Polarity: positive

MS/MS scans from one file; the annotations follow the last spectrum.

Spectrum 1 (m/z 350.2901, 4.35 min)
279.2317 (999, C18H31O2+ (H9NO3 lost)), 95.0856 (491, C7H11+), 81.0701 (394, C6H9+), 109.1013 (351, C8H13+), 261.2209 (311, C18H29O+ (H11NO4 lost)), 297.2426 (224, C18H33O3+ (2 H2O + NH3 lost)), 67.0546 (189, C5H7+), 93.0698 (169, C7H9+), 123.1170 (163, C9H15+), 147.1167 (137, C11H15+), 121.1012 (136, C9H13+), 135.1167 (136, C10H15+), 243.2101 (133), 107.0855 (118, C8H11+), 69.0702 (117, C5H9+), 83.0857 (97, C6H11+), 119.0856 (96, C9H11+), 161.1327 (96, C12H17+), 137.1324 (95, C10H17+), 280.2352 (94), 133.1014 (83, C10H13+), 79.0545 (79, C6H7+)
Spectrum 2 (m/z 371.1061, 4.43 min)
228.0481 (999, C13H10NOS+), 274.0532 (221, C14H12NO3S+ (C5H7NO lost)), 116.0707 (192, C5H10NO2+), 371.1065 (135, C19H19N2O4S+ (precursor)), 70.0655 (125, C4H8N+), 229.0513 (74), 353.2492 (32), 256.0425 (25), 275.0569 (22)
Spectrum 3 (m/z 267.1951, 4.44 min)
249.1848 (999, C16H25O2+ (H2O lost)), 179.0941 (953), 121.1013 (705, C9H13+), 133.1013 (399, C10H13+), 93.0700 (364, C7H9+), 135.1170 (362, C10H15+), 137.0966 (356, C9H13O+), 107.0852 (348, C8H11+), 180.0979 (302), 81.0702 (293, C6H9+), 95.0855 (286, C7H11+), 267.1956 (275, C16H27O3+ (precursor)), 151.1119 (269, C10H15O+), 67.0547 (254, C5H7+), 83.0858 (224, C6H11+), 213.1640 (223, C16H21+ (3 H2O lost)), 79.0545 (223, C6H7+), 147.1171 (212, C11H15+), 119.0857 (207, C9H11+), 231.1746 (205, C16H23O+ (2 H2O lost)), 123.0443 (203, C7H7O2+), 123.0806 (168, C8H11O+)
Spectrum 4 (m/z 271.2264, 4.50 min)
69.0702 (999, C5H9+), 97.1013 (871, C7H13+), 95.0856 (864, C7H11+), 83.0857 (805, C6H11+), 81.0701 (794, C6H9+), 121.1013 (643, C9H13+), 135.1170 (539, C10H15+), 217.1951 (511, C16H25+ (3 H2O lost)), 109.1012 (510, C8H13+), 161.1327 (413), 133.1012 (409, C10H13+), 55.0548 (401, C4H7+), 111.1169 (384, C8H15+), 67.0545 (340, C5H7+), 147.1169 (338, C11H15+), 93.0699 (332, C7H9+), 235.2063 (321, C16H27O+ (2 H2O lost)), 107.0856 (313, C8H11+), 123.1167 (300, C9H15+), 119.0855 (277, C9H11+), 105.0699 (201, C8H9+), 149.1328 (184, C11H17+)
Spectrum 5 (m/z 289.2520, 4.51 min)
93.0699 (999, C7H9+), 81.0701 (222, C6H9+), 95.0855 (206, C7H11+), 121.1013 (195, C9H13+), 69.0702 (183, C5H9+), 83.0857 (153, C6H11+), 109.1012 (153, C8H13+), 97.1013 (132, C7H13+), 135.1169 (132, C10H15+), 217.1954 (132, C16H25+ (C4H8O lost)), 107.0856 (127, C8H11+), 289.2522 (125, C20H33O+ (precursor)), 147.1169 (110, C11H15+), 133.1011 (109, C10H13+), 95.0492 (99, C6H7O+), 161.1325 (98, C12H17+), 119.0856 (96, C9H11+), 123.1168 (95, C9H15+), 149.1327 (88, C11H17+), 235.2059 (84, C16H27O+ (C4H6 lost)), 271.2422 (81, C20H31+ (H2O lost)), 111.1171 (80, C8H15+)
Spectrum 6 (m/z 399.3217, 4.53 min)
70.0654 (999, C4H8N+), 363.3011 (906, C22H39N2O2+ (2 H2O lost)), 381.3121 (418, C22H41N2O3+ (H2O lost)), 81.0700 (250, C6H9+), 95.0855 (238, C7H11+), 334.2743 (215, C21H36NO2+ (CH7NO2 lost)), 58.0655 (194, C3H8N+), 109.1011 (182, C8H13+), 67.0546 (154, C5H7+), 327.2330 (135), 316.2635 (129, C21H34NO+ (CH9NO3 lost)), 231.2113 (125), 364.3035 (125), 93.0700 (111, C7H9+), 133.1015 (106, C10H13+), 159.1175 (100, C12H15+), 147.1170 (99, C11H15+), 105.0700 (94, C8H9+), 253.1942 (79, C19H25+), 88.0757 (56, C4H10NO+), 71.0859 (56, C5H11+), 121.1015 (55, C9H13+)
Spectrum 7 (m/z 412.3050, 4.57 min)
341.2482 (999, C23H33O2+ (H9NO3 lost)), 359.2590 (237, C23H35O3+ (2 H2O + NH3 lost)), 93.0699 (125, C7H9+), 107.0856 (115, C8H11+), 128.0707 (106), 81.0701 (104, C6H9+), 159.1171 (95, C12H15+), 105.0701 (95, C8H9+), 95.0855 (89, C7H11+), 145.1016 (87, C11H13+), 118.0859 (87), 323.2374 (84, C23H31O+ (H11NO4 lost)), 342.2516 (82), 147.1173 (80, C11H15+), 91.0542 (78, C7H7+), 121.1013 (78, C9H13+), 161.1323 (62, C12H17+), 123.0801 (50, C8H11O+), 119.0856 (50, C9H11+), 74.0715 (49), 173.1324 (46, C13H17+), 281.2281 (45, C21H29+)
Spectrum 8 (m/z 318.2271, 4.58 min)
237.1851 (999, C15H25O2+ (CH7NO3 lost)), 201.1639 (456, C15H21+), 95.0856 (399, C7H11+), 219.1746 (346, C15H23O+ (CH9NO4 lost)), 81.0700 (341, C6H9+), 265.1794 (316, C16H25O3+ (2 H2O + NH3 lost)), 109.1011 (273, C8H13+), 139.0757 (260, C8H11O2+), 123.1169 (144, C9H15+), 153.0912 (143, C9H13O2+), 119.0855 (142, C9H11+), 67.0546 (142, C5H7+), 135.1169 (139, C10H15+), 121.1014 (136, C9H13+), 60.0449 (116), 145.1011 (107, C11H13+), 137.0963 (106, C9H13O+), 238.1882 (104), 283.1902 (102, C16H27O4+ (H2O + NH3 lost)), 209.1328 (102), 300.2901 (98), 247.1686 (97, C16H23O2+ (H9NO3 lost))
Spectrum 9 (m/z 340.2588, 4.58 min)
322.2487 (999, C18H32N3O2+ (H2O lost)), 93.0700 (304, C7H9+), 340.2605 (294, C18H34N3O3+ (precursor)), 95.0856 (246, C7H11+), 81.0701 (233, C6H9+), 109.1013 (228, C8H13+), 294.2046 (205), 123.1170 (164, C9H15+), 121.1010 (160, C9H13+), 107.0856 (157, C8H11+), 111.0802 (141, C7H11O+), 303.2316 (137, C18H29N3O+•), 294.2544 (83, C17H32N3O+ (CH2O2 lost)), 79.0547 (69, C6H7+), 323.2521 (69), 69.0702 (66, C5H9+), 133.1010 (66, C10H13+), 137.1327 (65, C10H17+), 147.1172 (65, C11H15+), 83.0858 (62, C6H11+), 276.1962 (59, C17H26NO2+ (CH8N2O lost)), 74.0715 (59)
Spectrum 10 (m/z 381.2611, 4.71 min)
381.2627 (999, C20H38NaO5+ (precursor)), 363.2513 (207, C20H36NaO4+ (H2O lost)), 362.2872 (56), 72.0811 (38), 364.2552 (29), 363.2949 (23), 109.1008 (13, C8H13+), 81.0701 (13, C6H9+), 95.0855 (11, C7H11+), 93.0699 (11, C7H9+), 363.2087 (11), 133.1012 (10, C10H13+), 119.0854 (10, C9H11+), 135.1166 (10, C10H15+), 203.1072 (10), 123.1161 (10, C9H15+), 91.0544 (9, C7H7+), 134.0242 (9), 172.1826 (8), 112.0522 (8), 56.0005 (6)
Spectrum 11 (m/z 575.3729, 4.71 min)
504.3144 (999, C29H46NO4S+ (H9NO3 lost)), 379.2997 (397), 126.0222 (389, C2H8NO3S+), 522.3258 (305, C29H48NO5S+ (2 H2O + NH3 lost)), 465.2527 (207), 159.1170 (181, C12H15+), 145.1012 (175, C11H13+), 505.3181 (151), 253.1955 (148, C19H25+), 250.1109 (134, C10H20NO4S+), 255.2099 (77, C19H27+), 466.2544 (73), 227.1794 (66, C17H23+), 447.2436 (60, C22H39O7S+), 81.0701 (60, C6H9+), 213.1638 (54, C16H21+), 241.1956 (51, C18H25+), 185.1321 (51, C14H17+), 107.0854 (47, C8H11+), 171.1168 (46, C13H15+), 93.0700 (46, C7H9+), 147.1173 (45, C11H15+)
Spectrum 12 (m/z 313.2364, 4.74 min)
295.2263 (999, C18H31O3+ (H2O lost)), 277.2160 (840, C18H29O2+ (2 H2O lost)), 141.1274 (790), 67.0546 (405, C5H7+), 169.1225 (385), 97.1013 (381, C7H13+), 81.0701 (346, C6H9+), 109.1014 (345, C8H13+), 189.1121 (311), 125.0962 (307, C8H13O+), 107.0856 (306, C8H11+), 93.0698 (293, C7H9+), 99.0804 (282, C6H11O+), 71.0858 (266, C5H11+), 95.0856 (258, C7H11+), 135.1164 (218, C10H15+), 161.1324 (201, C12H17+), 83.0856 (190, C6H11+), 133.1014 (173, C10H13+), 121.1014 (162, C9H13+), 163.1118 (162, C11H15O+), 69.0702 (154, C5H9+)
Spectrum 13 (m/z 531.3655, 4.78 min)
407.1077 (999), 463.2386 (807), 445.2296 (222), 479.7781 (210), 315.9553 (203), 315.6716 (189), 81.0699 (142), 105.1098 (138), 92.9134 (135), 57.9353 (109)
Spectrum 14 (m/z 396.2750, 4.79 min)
131.0860 (999, C10H11+), 81.0701 (853, C6H9+), 117.0699 (773, C9H9+), 91.0543 (749, C7H7+), 145.1015 (732, C11H13+), 119.0857 (709, C9H11+), 157.1016 (671, C12H13+), 95.0855 (636, C7H11+), 107.0856 (626, C8H11+), 379.2405 (613), 105.0699 (592, C8H9+), 79.0544 (563, C6H7+), 169.1009 (547, C13H13+), 185.1326 (546, C14H17+), 93.0701 (531, C7H9+), 109.1014 (477, C8H13+), 67.0546 (446, C5H7+), 159.1176 (428, C12H15+), 129.0698 (274, C10H9+), 143.0856 (270, C11H11+), 197.1323 (243, C15H17+), 147.1167 (233, C11H15+)
Spectrum 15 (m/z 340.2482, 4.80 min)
322.2376 (999, C19H32NO3+ (H2O lost)), 340.2501 (135, C19H34NO4+ (precursor)), 323.2403 (110), 81.0700 (36), 276.2321 (34), 95.0856 (29), 111.0806 (27), 109.1012 (25)
Spectrum 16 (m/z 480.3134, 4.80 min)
75.0266 (999, C3H7S+), 335.2367 (350, C24H31O+), 92.0530 (318, C3H10NS+), 480.3156 (314, C27H46NO4S+ (precursor)), 462.3053 (258, C27H44NO3S+ (H2O lost)), 444.2939 (225, C27H42NO2S+ (2 H2O lost)), 353.2473 (185, C24H33O2+), 317.2266 (165, C24H29+), 307.2420 (152), 426.2822 (125), 243.1383 (112, C16H19O2+), 227.1431 (92, C16H19O+), 209.1328 (82, C16H17+), 119.0857 (72, C9H11+), 199.1483 (67, C15H19+), 225.1640 (66, C17H21+), 126.0221 (60), 253.1583 (59), 336.2421 (58), 235.1491 (57), 463.3078 (55), 197.1326 (52, C15H17+)
Spectrum 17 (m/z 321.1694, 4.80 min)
167.0705 (999, C9H11O3+), 205.0865 (734, C12H13O3+), 303.1585 (485, C18H23O4+ (H2O lost)), 165.0545 (369, C9H9O3+), 285.1479 (340, C18H21O3+ (2 H2O lost)), 275.1639 (326, C17H23O3+ (CH2O2 lost)), 95.0859 (316, C7H11+), 151.1121 (310, C10H15O+), 109.1012 (287, C8H13+), 191.0703 (213, C11H11O3+), 81.0700 (205, C6H9+), 93.0701 (187, C7H9+), 257.1534 (173, C17H21O2+ (CH2O2 + H2O lost)), 321.1679 (148, C18H25O5+ (precursor)), 107.0859 (144, C8H11+), 121.1014 (132, C9H13+), 97.1012 (80, C7H13+), 149.0963 (79, C10H13O+), 165.0912 (77, C10H13O2+), 69.0703 (74, C5H9+), 137.0961 (70, C9H13O+), 119.0855 (69, C9H11+)
Spectrum 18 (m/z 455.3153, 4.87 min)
159.1169 (999, C12H15+), 95.0857 (639, C7H11+), 187.1481 (542, C14H19+), 175.1481 (533, C13H19+), 185.1323 (500, C14H17+), 107.0857 (473, C8H11+), 163.1486 (439, C12H19+), 121.1011 (431, C9H13+), 93.0700 (428, C7H9+), 161.1327 (424, C12H17+), 145.1011 (417, C11H13+), 173.1324 (399, C13H17+), 437.3051 (376, C29H41O3+ (H2O lost)), 109.1013 (335, C8H13+), 135.1171 (334, C10H15+), 81.0700 (334, C6H9+), 409.3106 (314, C28H41O2+ (CH2O2 lost)), 201.1640 (310, C15H21+), 149.1328 (296, C11H17+), 133.1012 (291, C10H13+), 105.0698 (290, C8H9+), 119.0856 (281, C9H11+)
Spectrum 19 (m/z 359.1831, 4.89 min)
359.1833 (999, C19H28NaO5+ (precursor)), 341.1725 (110, C19H26NaO4+ (H2O lost)), 81.0700 (24, C6H9+), 121.1009 (20, C9H13+), 109.1011 (10, C8H13+), 105.0702 (9, C8H9+), 67.0546 (9, C5H7+), 137.0595 (8, C8H9O2+), 119.0857 (8, C9H11+), 95.0858 (8, C7H11+), 341.2084 (8), 225.1635 (7, C17H21+), 111.0805 (7, C7H11O+), 93.0699 (7, C7H9+), 135.1160 (6, C10H15+), 79.0542 (6, C6H7+), 107.0492 (6, C7H7O+), 117.0698 (6, C9H9+), 147.1160 (5, C11H15+), 133.1017 (5, C10H13+), 348.8750 (5), 240.1317 (5)
Spectrum 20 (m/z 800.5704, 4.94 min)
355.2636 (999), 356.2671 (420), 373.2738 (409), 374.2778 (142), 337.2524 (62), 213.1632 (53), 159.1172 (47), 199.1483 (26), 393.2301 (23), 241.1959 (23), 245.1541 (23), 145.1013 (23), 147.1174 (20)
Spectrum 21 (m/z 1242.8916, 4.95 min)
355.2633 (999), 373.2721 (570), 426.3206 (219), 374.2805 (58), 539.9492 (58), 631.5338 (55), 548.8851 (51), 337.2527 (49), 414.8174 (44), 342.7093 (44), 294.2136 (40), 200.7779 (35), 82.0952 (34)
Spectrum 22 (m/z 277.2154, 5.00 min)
277.2161 (999, C18H29O2+ (precursor)), 121.1012 (921, C9H13+), 135.1167 (765, C10H15+), 137.0597 (734, C8H9O2+), 93.0700 (543, C7H9+), 107.0852 (342, C8H11+), 81.0702 (323, C6H9+), 95.0858 (300, C7H11+), 67.0547 (287, C5H7+), 79.0544 (284, C6H7+), 149.1326 (183, C11H17+), 109.1012 (140, C8H13+), 69.0701 (131, C5H9+), 91.0541 (131, C7H7+), 83.0859 (128, C6H11+), 161.1321 (111, C12H17+), 147.1169 (81, C11H15+), 133.1013 (79, C10H13+), 105.0698 (76, C8H9+), 119.0856 (73, C9H11+), 88.0759 (65), 231.1746 (59)
Spectrum 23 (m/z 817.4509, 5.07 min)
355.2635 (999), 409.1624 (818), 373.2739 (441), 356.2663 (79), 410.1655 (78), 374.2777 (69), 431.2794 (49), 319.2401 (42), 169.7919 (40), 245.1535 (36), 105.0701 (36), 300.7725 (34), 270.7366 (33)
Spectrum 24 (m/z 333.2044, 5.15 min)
165.0912 (999, C10H13O2+), 333.2047 (579, C20H29O4+ (precursor)), 203.1068 (523, C13H15O2+), 315.1954 (296, C20H27O3+ (H2O lost)), 297.1844 (269, C20H25O2+ (2 H2O lost)), 149.0596 (257, C9H9O2+), 121.1013 (187, C9H13+), 81.0702 (182, C6H9+), 109.1012 (180, C8H13+), 177.0913 (170, C11H13O2+), 205.1224 (160, C13H17O2+), 95.0857 (153, C7H11+), 69.0702 (139, C5H9+), 309.6696 (136), 281.2118 (135), 97.1012 (131, C7H13+), 149.0959 (126, C10H13O+), 107.0856 (83, C8H11+), 83.0857 (82, C6H11+), 249.1856 (80, C16H25O2+ (C4H4O2 lost)), 217.1222 (80, C14H17O2+), 163.1120 (76, C11H15O+)
Spectrum 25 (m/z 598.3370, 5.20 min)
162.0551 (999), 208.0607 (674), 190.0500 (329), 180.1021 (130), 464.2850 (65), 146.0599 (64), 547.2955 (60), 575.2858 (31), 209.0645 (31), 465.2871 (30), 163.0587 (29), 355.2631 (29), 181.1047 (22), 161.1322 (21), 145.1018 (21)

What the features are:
1 (350.2901): Likely formula C18H36O5 ([M+NH4]+, ion C18H40NO5+).
Structure candidates for C18H36O5 [M+NH4]+, most likely first: Isophloionolic acid, O=C(O)CCCCCCCC(O)C(O)CCCCCCCCO 19%; something else 81%
2 (371.1061): Ion formula C19H19N2O4S+; adduct and structure open.
3 (267.1951): Ion formula C16H27O3+; adduct and structure open.
4 (271.2264): Level 3: related to the [M+H]+ ion of 16-hydroxypalmitic acid, O=C(O)CCCCCCCCCCCCCCCO, with -H2 (-2.0157 Da). So [M+H]+ of C16H30O3. Probably two fewer hydrogens (one more ring or double bond); the site is not known. The formula is firmer than the structure.
5 (289.2520): Ion formula C20H33O+; adduct and structure open. Likely class: Prenol lipids. (p = 1.00)
6 (399.3217): Likely formula C22H42N2O4 ([M+H]+, ion C22H43N2O4+).
7 (412.3050): Ion formula C23H42NO5+; adduct and structure open.
8 (318.2271): Likely formula C16H28O5 ([M+NH4]+, ion C16H32NO5+). (p = 0.97)
9 (340.2588): Likely formula C18H33N3O3 ([M+H]+, ion C18H34N3O3+). (p = 0.93)
10 (381.2611): Ion formula C20H38NaO5+; adduct and structure open. (p = 0.93)
11 (575.3729): Likely formula C29H51NO7S ([M+NH4]+, ion C29H55N2O7S+). (p = 0.95).
Structure candidates for C29H51NO7S [M+NH4]+, most likely first: CC(CCCC(C)C1CCC2C3C(O)CC4CC(O)CCC4(C)C3CC(O)C12C)C(=O)NCCS(=O)(=O)O 48%; CC(CCCC(C)C1CCC2C3C(O)CC4CC(O)CC(O)C4(C)C3CCC12C)C(=O)NCCS(=O)(=O)O 4%; something else 48%
12 (313.2364): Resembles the [M+H-H2O]+ spectrum of FA 18:2;O3 (m/z 311.2217); the precursor differs by +H2. That gives C18H33O4+. Treat the relationship as a lead only.
13 (531.3655): No confident match or formula.
14 (396.2750): Ion formula C22H38NO5+; adduct and structure open. (p = 1.00)
15 (340.2482): Likely formula C19H33NO4 ([M+H]+, ion C19H34NO4+). (p = 0.89)
16 (480.3134): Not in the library, but it fragments like a known compound (CSCCNC1CCC2(C)C(C1)CC(O)C1C2CC(O)C2(C)C(C(C)CCC(=O)O)CCC12) offset by -2.0157 = -H2. Likely C27H45NO4S, observed as [M+H]+. The formula is firmer than the structure.
17 (321.1694): Ion formula C18H25O5+; adduct and structure open.
18 (455.3153): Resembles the [M+H-H2O]+ spectrum of Asiatic Acid (CC1CCC2(C(=O)O)CCC3(C)C(=CCC4C5(C)CC(O)C(O)C(C)(CO)C5CCC43C)C2C1C, m/z 471.3469); the precursor differs by -CH4. Ion formula C29H43O4+. Treat the relationship as a lead only.
19 (359.1831): Likely formula C19H28O5 ([M+Na]+, ion C19H28NaO5+). (p = 0.93)
20 (800.5704): No confident match or formula.
21 (1242.8916): Unknown.
22 (277.2154): FA 18:3;O, C18H30O3, [M+H-H2O]+ (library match). The places of the oxygens and of any double bond are not determined.
23 (817.4509): No annotation.
24 (333.2044): Ion formula C20H29O4+; adduct and structure open. (p = 1.00)
25 (598.3370): No annotation.
